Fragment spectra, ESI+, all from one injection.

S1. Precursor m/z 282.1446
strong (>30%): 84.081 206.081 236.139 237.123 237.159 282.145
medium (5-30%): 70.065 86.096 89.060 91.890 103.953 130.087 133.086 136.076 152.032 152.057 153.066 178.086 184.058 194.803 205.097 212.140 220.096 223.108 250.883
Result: C13H20N3O4+; most likely C13H19N3O4 as [M+H]+. No structure assigned. Estimated probability 0.81. RT 1.0 min.
Fragment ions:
  70.065 = C4H8N+
  84.081 = C5H10N+
  86.096 = C5H12N+
  89.060 = C4H9O2+
  130.087 = C6H12NO2+
  133.086 = C6H13O3+
  136.076 = C8H10NO+
  153.066 = C7H9N2O2+
  178.086 = C10H12NO2+
  205.097 = C11H13N2O2+
  206.081 = C11H12NO3+
  212.140 = C10H18N3O2+
  220.096 = C12H14NO3+
  223.108 = C11H15N2O3+
  236.139 = C12H18N3O2+
  237.123 = C12H17N2O3+
  282.145 = precursor

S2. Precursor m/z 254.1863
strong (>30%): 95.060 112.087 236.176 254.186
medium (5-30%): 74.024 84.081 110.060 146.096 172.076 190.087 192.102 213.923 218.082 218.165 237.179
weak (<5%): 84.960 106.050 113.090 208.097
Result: C13H24N3O2+; most likely C13H23N3O2 as [M+H]+. No structure assigned. Estimated probability 0.95. RT 1.2 min.
Fragment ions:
  74.024 = C2H4NO2+
  84.081 = C5H10N+
  95.060 = C5H7N2+
  110.060 = C6H8NO+
  112.087 = C5H10N3+
  146.096 = C10H12N+
  218.165 = C13H20N3+
  236.176 = C13H22N3O+
  254.186 = precursor

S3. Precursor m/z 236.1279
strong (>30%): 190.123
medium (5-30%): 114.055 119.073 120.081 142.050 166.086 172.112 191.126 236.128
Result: C13H18NO3+; most likely C13H17NO3 as [M+H]+. No structure assigned. Likely class: Carboxylic acids and derivatives. Estimated probability 0.95. RT 1.1 min.
Fragment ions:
  114.055 = C5H8NO2+
  119.073 = C8H9N+•
  120.081 = C8H10N+
  142.050 = C6H8NO3+
  166.086 = C9H12NO2+
  172.112 = C12H14N+
  190.123 = C12H16NO+
  236.128 = precursor
Chance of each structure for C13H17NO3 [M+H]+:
  CC(=O)C(C)NC(Cc1ccccc1)C(=O)O (in silico): 19%
  none of these: 81%

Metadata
Organism or sample type: Homo sapiens
MS platform: Q Exactive
Study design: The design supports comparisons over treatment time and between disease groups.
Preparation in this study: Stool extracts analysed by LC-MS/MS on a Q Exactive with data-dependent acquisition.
Material: feces
Clinical group: Crohn's disease
Time: week 4
Title: Untargeted Metabolomics Samples UCSD
